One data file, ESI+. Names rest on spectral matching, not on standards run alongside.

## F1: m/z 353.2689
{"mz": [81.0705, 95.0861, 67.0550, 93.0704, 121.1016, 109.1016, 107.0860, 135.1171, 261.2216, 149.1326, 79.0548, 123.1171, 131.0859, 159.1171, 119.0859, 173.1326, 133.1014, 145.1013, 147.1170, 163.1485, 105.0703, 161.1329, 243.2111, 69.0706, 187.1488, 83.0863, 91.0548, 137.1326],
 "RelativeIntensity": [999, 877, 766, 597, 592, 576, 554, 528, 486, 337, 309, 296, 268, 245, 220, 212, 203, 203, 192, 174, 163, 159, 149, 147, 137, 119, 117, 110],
 "ion": ["C6H9+", "C7H11+", "C5H7+", "C7H9+", "", "C8H13+", "C8H11+", "C10H15+", "C18H29O+ (C3H8O3 lost)", "C11H17+", "C6H7+", "C9H15+", "C10H11+", "C12H15+", "C9H11+", "C13H17+", "C10H13+", "C11H13+", "C11H15+", "C12H19+", "C8H9+", "C12H17+", "C18H27+", "C5H9+", "C14H19+", "C6H11+", "C7H7+", "C10H17+"]}
Interpretation: MG 18:3, C21H36O4, [M+H]+ (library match). The chain is known only by its carbons and double bonds. Observed at 5.2 min.

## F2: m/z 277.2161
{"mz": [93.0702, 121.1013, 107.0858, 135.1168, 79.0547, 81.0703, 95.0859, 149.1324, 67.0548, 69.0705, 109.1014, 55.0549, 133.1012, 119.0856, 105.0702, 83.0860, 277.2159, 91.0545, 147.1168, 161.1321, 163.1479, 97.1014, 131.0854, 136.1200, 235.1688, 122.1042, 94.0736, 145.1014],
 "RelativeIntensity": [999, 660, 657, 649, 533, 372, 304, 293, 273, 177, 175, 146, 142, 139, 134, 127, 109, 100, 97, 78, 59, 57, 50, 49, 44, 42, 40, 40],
 "ion": ["C7H9+", "", "C8H11+", "C10H15+", "C6H7+", "C6H9+", "C7H11+", "C11H17+", "C5H7+", "C5H9+", "C8H13+", "C4H7+", "C10H13+", "C9H11+", "C8H9+", "C6H11+", "precursor", "C7H7+", "C11H15+", "C12H17+", "C12H19+", "C7H13+", "C10H11+", "", "C15H23O2+ (C3H6 lost)", "", "", "C11H13+"]}
Interpretation: C18H30O3, seen as [M+H-H2O]+: FA 18:3;O. Only the carbons, unsaturation and extra oxygens of the chain are known. Class: fatty acid. Observed at 5.3 min.

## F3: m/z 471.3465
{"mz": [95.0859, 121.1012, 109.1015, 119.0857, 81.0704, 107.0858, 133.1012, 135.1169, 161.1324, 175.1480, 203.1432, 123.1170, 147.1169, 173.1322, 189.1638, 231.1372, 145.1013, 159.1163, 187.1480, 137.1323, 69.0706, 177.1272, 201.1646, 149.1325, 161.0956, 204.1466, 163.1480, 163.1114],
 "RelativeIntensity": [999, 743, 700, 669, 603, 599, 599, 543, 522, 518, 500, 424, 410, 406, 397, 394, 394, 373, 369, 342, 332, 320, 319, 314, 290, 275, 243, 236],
 "ion": ["C7H11+", "", "C8H13+", "C9H11+", "C6H9+", "C8H11+", "C10H13+", "C10H15+", "C12H17+", "C13H19+", "", "C9H15+", "C11H15+", "C13H17+", "C14H21+", "", "C11H13+", "C12H15+", "C14H19+", "C10H17+", "", "", "", "C11H17+", "C11H13O+", "", "C12H19+", "C11H15O+"]}
Interpretation: C30H46O4, [M+H]+: enoxolone or an isomer (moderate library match). CC1(C(=O)O)CCC2(C)CCC3(C)C(=CC(=O)C4C5(C)CCC(O)C(C)(C)C5CCC43C)C2C1 Could also be CC1(C(=O)O)CCC2(C)CCC3(C)C(=C2C1)CC(=O)C1C2(C)CCC(O)C(C)(C)C2CCC13C. (Lipids and lipid-like molecules > Prenol lipids). Observed at 5.4 min.

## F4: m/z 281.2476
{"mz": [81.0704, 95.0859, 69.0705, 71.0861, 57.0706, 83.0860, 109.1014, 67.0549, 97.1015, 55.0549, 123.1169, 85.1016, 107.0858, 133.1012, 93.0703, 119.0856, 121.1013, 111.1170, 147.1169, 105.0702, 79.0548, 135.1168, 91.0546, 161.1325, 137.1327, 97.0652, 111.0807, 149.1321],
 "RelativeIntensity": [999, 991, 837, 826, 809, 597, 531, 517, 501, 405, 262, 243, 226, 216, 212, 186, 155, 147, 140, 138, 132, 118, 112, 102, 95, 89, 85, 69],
 "ion": ["C6H9+", "C7H11+", "C5H9+", "C5H11+", "C4H9+", "C6H11+", "C8H13+", "C5H7+", "C7H13+", "C4H7+", "C9H15+", "", "C8H11+", "C10H13+", "C7H9+", "C9H11+", "", "C8H15+", "C11H15+", "C8H9+", "C6H7+", "C10H15+", "C7H7+", "", "C10H17+", "C6H9O+", "C7H11O+", "C11H17+"]}
Interpretation: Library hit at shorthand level: FA 18:2 | C18H32O2 | [M+H]+. Observed at 5.4 min.

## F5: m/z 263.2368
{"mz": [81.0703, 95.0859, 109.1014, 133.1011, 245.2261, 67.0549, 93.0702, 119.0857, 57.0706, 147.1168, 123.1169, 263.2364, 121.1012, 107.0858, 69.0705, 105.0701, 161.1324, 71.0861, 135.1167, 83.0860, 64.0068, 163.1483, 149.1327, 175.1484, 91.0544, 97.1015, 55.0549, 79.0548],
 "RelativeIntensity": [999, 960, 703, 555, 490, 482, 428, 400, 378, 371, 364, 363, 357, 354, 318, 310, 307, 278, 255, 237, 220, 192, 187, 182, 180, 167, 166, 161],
 "ion": ["C6H9+", "C7H11+", "C8H13+", "C10H13+", "C18H29+ (H2O lost)", "C5H7+", "C7H9+", "C9H11+", "C4H9+", "C11H15+", "C9H15+", "precursor", "", "C8H11+", "C5H9+", "C8H9+", "C12H17+", "", "C10H15+", "C6H11+", "", "C12H19+", "C11H17+", "C13H19+ (C5H12O lost)", "C7H7+", "", "C4H7+", "C6H7+"]}
Interpretation: [M+H]+ of 2,4,6-Tri-tert-butylphenol (C18H30O); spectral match. C(C)(C)(C)c1cc(C(C)(C)C)c(O)c(C(C)(C)C)c1. Observed at 5.4 min.

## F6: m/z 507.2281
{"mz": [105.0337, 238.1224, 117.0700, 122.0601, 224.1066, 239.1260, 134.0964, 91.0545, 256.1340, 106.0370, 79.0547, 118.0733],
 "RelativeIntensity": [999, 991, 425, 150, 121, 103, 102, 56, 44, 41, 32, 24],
 "ion": ["C7H5O+ benzoyl", "C16H16NO+ (piece *CC(Cc1ccccc1)NC(=O)c1ccccc1)", "C9H9+", "C7H8NO+ (piece *NC(=O)c1ccccc1)", "C15H14NO+ (piece *C(Cc1ccccc1)NC(=O)c1ccccc1)", "", "C9H12N+", "", "", "", "", ""]}
Interpretation: C32H30N2O4, seen as [M+H]+. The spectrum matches Asperphenamate, O=C(NC(COC(=O)C(Cc1ccccc1)NC(=O)c1ccccc1)Cc1ccccc1)c1ccccc1 (MSI level 2). Observed at 5.4 min.

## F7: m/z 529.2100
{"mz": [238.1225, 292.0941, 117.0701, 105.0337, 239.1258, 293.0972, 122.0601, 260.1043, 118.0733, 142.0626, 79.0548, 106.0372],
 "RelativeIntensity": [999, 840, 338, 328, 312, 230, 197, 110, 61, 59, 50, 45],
 "ion": ["C16H16NO+", "C16H15NNaO3+", "C9H9+", "C7H5O+", "", "", "C7H8NO+", "C16H15NNaO+", "", "", "", ""]}
Interpretation: [M+Na]+ of C32H30N2O4. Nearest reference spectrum Asperphenamate, O=C(NC(COC(=O)C(Cc1ccccc1)NC(=O)c1ccccc1)Cc1ccccc1)c1ccccc1; the fit is partial, so an isomer is as likely. Observed at 5.4 min.

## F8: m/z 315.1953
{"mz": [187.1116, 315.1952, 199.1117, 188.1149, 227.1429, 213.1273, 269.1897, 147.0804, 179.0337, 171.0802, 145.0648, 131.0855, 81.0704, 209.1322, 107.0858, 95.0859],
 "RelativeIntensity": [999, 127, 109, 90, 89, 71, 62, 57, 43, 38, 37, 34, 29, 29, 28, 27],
 "ion": ["C13H15O+", "precursor", "C14H15O+", "", "C16H19O+ (C4H8O2 lost)", "C15H17O+", "C19H25O+ (CH2O2 lost)", "C10H11O+", "", "C12H11O+", "C10H9O+", "C10H11+", "", "C16H17+", "C8H11+", ""]}
Interpretation: 1,4a-dimethyl-9-oxo-7-propan-2-yl-3,4,10,10a-tetrahydro-2H-phenanthrene-1-carboxylic acid, C20H26O3, [M+H]+, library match (level 2). SMILES CC(C)c1ccc2c(c1)C(=O)CC1C(C)(C(=O)O)CCCC21C. Observed at 5.4 min.

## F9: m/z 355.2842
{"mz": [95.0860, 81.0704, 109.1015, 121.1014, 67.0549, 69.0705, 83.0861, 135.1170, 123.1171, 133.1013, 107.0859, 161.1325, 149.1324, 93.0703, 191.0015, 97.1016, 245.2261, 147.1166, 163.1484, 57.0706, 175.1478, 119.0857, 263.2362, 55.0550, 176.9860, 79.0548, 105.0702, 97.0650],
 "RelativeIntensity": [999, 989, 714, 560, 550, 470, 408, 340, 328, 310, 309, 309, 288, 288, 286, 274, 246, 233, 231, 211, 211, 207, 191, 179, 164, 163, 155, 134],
 "ion": ["C7H11+", "C6H9+", "C8H13+", "", "", "", "C6H11+", "C10H15+", "C9H15+", "C10H13+", "C8H11+", "C12H17+", "C11H17+", "C7H9+", "", "C7H13+", "C18H29+", "C11H15+", "C12H19+", "", "C13H19+", "C9H11+", "", "", "", "C6H7+", "C8H9+", "C6H9O+"]}
Interpretation: Tentative: MG 18:2 (C21H38O4, [M+H]+). (monoacylglycerol). Observed at 5.6 min.

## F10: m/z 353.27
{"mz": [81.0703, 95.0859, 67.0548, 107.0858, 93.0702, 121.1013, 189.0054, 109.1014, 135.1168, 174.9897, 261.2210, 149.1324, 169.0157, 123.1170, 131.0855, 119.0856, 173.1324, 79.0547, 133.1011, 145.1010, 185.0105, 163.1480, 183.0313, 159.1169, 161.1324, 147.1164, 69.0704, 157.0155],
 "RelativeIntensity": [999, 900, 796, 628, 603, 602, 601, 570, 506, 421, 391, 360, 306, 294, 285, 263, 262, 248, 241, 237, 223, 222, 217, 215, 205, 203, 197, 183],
 "ion": ["C6H9+", "C7H11+", "C5H7+", "C8H11+", "C7H9+", "", "", "C8H13+", "C10H15+", "", "C18H29O+ (C3H8O3 lost)", "C11H17+", "", "C9H15+", "C10H11+", "C9H11+", "C13H17+", "C6H7+", "C10H13+", "C11H13+", "", "C12H19+", "", "C12H15+", "C12H17+", "C11H15+", "C5H9+", ""]}
Interpretation: Level 3: C21H36O4 | [M+H]+ | MG 18:3 or isomer. Observed at 5.7 min.

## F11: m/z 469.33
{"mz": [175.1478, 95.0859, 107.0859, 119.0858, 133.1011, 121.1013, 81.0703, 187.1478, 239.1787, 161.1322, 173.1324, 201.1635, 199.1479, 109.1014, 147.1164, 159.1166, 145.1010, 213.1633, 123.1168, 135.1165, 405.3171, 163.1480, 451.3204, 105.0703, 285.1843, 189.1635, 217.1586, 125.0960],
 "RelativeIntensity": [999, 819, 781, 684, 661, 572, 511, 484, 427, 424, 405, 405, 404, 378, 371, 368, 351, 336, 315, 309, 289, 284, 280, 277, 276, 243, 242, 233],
 "ion": ["C13H19+", "C7H11+", "C8H11+", "C9H11+", "C10H13+", "", "C6H9+", "C14H19+", "", "C12H17+", "C13H17+", "", "C15H19+", "C8H13+", "C11H15+", "C12H15+", "C11H13+", "", "C9H15+", "C10H15+", "", "C12H19+", "C30H43O3+ (H2O lost)", "C8H9+", "", "C14H21+", "C15H21O+", ""]}
Interpretation: [M+H]+ of C30H44O4; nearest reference C1(C)(C(=O)O)CCC2(C)CCC3(C)C(=C2C1)CC(=O)C1C2(C)CCC(=O)C(C)(C)C2CCC13C, or a close isomer. Observed at 5.7 min.

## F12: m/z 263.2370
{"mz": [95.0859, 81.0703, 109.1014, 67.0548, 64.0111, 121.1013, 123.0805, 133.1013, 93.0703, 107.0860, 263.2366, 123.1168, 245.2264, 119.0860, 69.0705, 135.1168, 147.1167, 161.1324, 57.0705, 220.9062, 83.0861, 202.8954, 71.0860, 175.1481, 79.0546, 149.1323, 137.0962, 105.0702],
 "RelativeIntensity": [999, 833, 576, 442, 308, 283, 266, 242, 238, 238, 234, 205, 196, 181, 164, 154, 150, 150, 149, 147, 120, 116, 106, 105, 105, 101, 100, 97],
 "ion": ["C7H11+", "C6H9+", "C8H13+", "C5H7+", "", "", "C8H11O+", "C10H13+", "C7H9+", "C8H11+", "precursor", "C9H15+", "", "C9H11+", "C5H9+", "C10H15+", "C11H15+", "C12H17+", "C4H9+", "", "C6H11+", "", "C5H11+", "C13H19+ (C5H12O lost)", "C6H7+", "C11H17+", "C9H13O+", "C8H9+"]}
Interpretation: FA 18:2, C18H32O2, [M+H-H2O]+ (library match). The chain is known only by its carbons and double bonds. Belongs to fatty acid. Observed at 5.8 min.

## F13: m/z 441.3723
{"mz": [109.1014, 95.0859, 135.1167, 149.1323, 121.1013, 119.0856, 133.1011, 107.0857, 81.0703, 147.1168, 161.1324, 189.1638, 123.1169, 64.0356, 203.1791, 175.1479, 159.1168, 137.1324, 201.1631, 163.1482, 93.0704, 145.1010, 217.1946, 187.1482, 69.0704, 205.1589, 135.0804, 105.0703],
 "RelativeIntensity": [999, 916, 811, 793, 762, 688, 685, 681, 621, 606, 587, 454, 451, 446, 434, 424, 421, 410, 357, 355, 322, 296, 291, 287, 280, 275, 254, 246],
 "ion": ["C8H13+", "C7H11+", "C10H15+", "C11H17+", "", "C9H11+", "C10H13+", "C8H11+", "C6H9+", "C11H15+", "C12H17+", "C14H21+", "C9H15+", "", "C15H23+", "C13H19+", "C12H15+", "C10H17+", "C15H21+", "C12H19+", "C7H9+", "C11H13+", "C16H25+", "C14H19+", "C5H9+", "", "", "C8H9+"]}
Interpretation: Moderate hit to 22-Hydoxy-2-hopen-1-one, CC(C)(O)C1CCC2(C)C1CCC1(C)C2CCC2C3(C)C(=O)C=CC(C)(C)C3CCC21C; C30H48O2 as [M+H]+. The formula is firmer than the structure. Observed at 5.8 min.

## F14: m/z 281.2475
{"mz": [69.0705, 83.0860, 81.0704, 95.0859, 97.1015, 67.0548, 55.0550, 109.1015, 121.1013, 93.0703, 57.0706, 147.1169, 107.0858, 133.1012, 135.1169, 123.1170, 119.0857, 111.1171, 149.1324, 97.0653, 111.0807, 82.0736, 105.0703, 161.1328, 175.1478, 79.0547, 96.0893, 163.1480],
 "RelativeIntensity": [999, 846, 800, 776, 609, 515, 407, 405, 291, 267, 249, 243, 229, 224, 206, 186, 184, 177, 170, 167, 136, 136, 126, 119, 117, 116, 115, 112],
 "ion": ["C5H9+", "C6H11+", "C6H9+", "C7H11+", "C7H13+", "C5H7+", "C4H7+", "C8H13+", "", "C7H9+", "C4H9+", "C11H15+", "C8H11+", "C10H13+", "C10H15+", "C9H15+", "C9H11+", "C8H15+", "C11H17+", "C6H9O+", "C7H11O+", "", "C8H9+", "", "", "C6H7+", "", ""]}
Interpretation: [M+H]+ of FA 18:2, C18H32O2; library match, given at the level the spectrum supports. Observed at 5.8 min.

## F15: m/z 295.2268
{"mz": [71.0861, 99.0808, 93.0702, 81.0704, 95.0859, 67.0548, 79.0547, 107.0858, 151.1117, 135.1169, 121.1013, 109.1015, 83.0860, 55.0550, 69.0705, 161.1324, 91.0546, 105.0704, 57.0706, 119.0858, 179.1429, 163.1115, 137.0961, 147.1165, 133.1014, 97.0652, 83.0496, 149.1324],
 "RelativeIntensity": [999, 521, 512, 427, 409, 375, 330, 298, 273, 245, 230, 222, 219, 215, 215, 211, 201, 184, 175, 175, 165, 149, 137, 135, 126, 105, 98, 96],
 "ion": ["C5H11+", "C6H11O+", "C7H9+", "C6H9+", "C7H11+", "C5H7+", "C6H7+", "C8H11+", "C10H15O+", "C10H15+", "", "C8H13+", "C6H11+", "C4H7+", "C5H9+", "C12H17+", "C7H7+", "C8H9+", "C4H9+", "C9H11+", "C12H19O+", "C11H15O+", "C9H13O+", "C11H15+", "C10H13+", "C6H9O+", "C5H7O+", "C11H17+"]}
Interpretation: [M+H]+ of FA 18:3;O, C18H30O3; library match, given at the level the spectrum supports. Belongs to fatty acid. Observed at 5.9 min.

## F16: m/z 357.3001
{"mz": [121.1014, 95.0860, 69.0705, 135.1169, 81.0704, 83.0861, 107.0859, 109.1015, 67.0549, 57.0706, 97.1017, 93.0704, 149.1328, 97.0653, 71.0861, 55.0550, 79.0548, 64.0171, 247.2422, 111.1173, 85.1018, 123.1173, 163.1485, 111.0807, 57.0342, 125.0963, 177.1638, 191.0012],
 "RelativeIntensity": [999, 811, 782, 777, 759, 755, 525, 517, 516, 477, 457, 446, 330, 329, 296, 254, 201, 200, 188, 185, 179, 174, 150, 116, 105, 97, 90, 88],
 "ion": ["", "C7H11+", "C5H9+", "C10H15+", "C6H9+", "C6H11+", "C8H11+", "C8H13+", "C5H7+", "C4H9+", "C7H13+", "C7H9+", "C11H17+", "C6H9O+", "C5H11+", "C4H7+", "C6H7+", "", "C18H31+", "C8H15+", "C6H13+", "C9H15+", "C12H19+", "C7H11O+", "C3H5O+", "C8H13O+", "C13H21+", ""]}
Interpretation: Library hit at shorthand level: MG 18:1 | C21H40O4 | [M+H]+. Belongs to monoacylglycerol. Observed at 6.1 min.

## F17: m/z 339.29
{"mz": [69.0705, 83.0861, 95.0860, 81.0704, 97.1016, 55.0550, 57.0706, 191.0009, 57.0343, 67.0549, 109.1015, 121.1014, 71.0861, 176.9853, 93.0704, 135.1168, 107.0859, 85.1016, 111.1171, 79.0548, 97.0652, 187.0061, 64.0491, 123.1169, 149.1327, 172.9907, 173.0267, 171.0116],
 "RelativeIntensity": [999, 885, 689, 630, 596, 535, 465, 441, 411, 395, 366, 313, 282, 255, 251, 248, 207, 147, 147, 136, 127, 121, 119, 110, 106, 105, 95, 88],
 "ion": ["C5H9+", "C6H11+", "C7H11+", "C6H9+", "C7H13+", "C4H7+", "C4H9+", "", "C3H5O+", "C5H7+", "C8H13+", "", "C5H11+", "", "C7H9+", "C10H15+", "C8H11+", "C6H13+", "C8H15+", "C6H7+", "C6H9O+", "", "", "C9H15+", "C11H17+", "", "", ""]}
Interpretation: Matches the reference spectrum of MG 18:1: C21H40O4, ion [M+H-H2O]+. (monoacylglycerol). Observed at 6.1 min.

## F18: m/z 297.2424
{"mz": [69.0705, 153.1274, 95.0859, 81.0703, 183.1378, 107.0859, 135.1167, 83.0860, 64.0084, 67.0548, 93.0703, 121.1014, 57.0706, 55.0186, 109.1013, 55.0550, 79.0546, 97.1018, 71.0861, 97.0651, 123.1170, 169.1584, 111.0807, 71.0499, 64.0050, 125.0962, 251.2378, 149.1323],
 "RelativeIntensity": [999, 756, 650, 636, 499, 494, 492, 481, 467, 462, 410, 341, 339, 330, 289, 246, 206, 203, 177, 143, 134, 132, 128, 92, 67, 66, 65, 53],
 "ion": ["C5H9+", "C10H17O+", "C7H11+", "C6H9+", "", "C8H11+", "C10H15+", "C6H11+", "", "C5H7+", "C7H9+", "", "C4H9+", "C3H3O+", "C8H13+", "C4H7+", "C6H7+", "C7H13+", "C5H11+", "C6H9O+", "C9H15+", "", "C7H11O+", "C4H7O+", "", "C8H13O+", "", "C11H17+"]}
Interpretation: Tentative: FA 18:2;O (C18H32O3, [M+H]+). Observed at 6.3 min.

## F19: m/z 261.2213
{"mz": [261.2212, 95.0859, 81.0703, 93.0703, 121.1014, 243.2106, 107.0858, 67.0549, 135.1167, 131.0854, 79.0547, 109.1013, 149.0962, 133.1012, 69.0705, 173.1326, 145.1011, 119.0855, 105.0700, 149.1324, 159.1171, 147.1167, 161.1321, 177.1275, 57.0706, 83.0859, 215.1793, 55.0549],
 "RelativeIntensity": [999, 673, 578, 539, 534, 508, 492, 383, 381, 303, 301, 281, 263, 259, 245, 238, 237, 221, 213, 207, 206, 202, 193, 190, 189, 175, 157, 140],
 "ion": ["precursor", "C7H11+", "C6H9+", "C7H9+", "", "C18H27+ (H2O lost)", "C8H11+", "C5H7+", "C10H15+", "C10H11+", "C6H7+", "C8H13+", "C10H13O+", "C10H13+", "C5H9+", "C13H17+ (C5H12O lost)", "C11H13+", "C9H11+", "C8H9+", "C11H17+", "C12H15+", "C11H15+", "C12H17+", "", "C4H9+", "C6H11+", "C16H23+ (C2H6O lost)", "C4H7+"]}
Interpretation: FA 18:3, C18H30O2, [M+H-H2O]+ (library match). Observed at 6.3 min.

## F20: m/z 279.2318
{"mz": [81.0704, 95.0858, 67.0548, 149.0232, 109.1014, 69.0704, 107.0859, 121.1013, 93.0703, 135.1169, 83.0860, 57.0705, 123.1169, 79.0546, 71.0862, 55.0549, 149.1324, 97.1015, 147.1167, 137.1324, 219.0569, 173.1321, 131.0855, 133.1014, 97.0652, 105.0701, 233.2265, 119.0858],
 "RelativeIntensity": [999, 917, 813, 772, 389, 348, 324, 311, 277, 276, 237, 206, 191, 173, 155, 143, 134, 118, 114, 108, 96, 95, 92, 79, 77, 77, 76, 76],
 "ion": ["C6H9+", "C7H11+", "C5H7+", "", "C8H13+", "C5H9+", "C8H11+", "", "C7H9+", "C10H15+", "C6H11+", "C4H9+", "C9H15+", "C6H7+", "C5H11+", "C4H7+", "C11H17+", "C7H13+", "C11H15+", "C10H17+", "", "", "C10H11+", "C10H13+", "C6H9O+", "C8H9+", "", "C9H11+"]}
Interpretation: [M+H-H2O]+ of FA 18:2;O, C18H32O3; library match, given at the level the spectrum supports. (fatty acid). Observed at 6.4 min.

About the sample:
Source: Euphorbiaceae
Instrument: Q-Exactive Plus
Preparation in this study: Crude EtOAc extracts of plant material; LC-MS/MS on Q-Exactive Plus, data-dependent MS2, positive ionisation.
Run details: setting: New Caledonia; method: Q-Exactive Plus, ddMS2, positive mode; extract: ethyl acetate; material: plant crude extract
Project: New Caledonian Euphorbiaceae part2
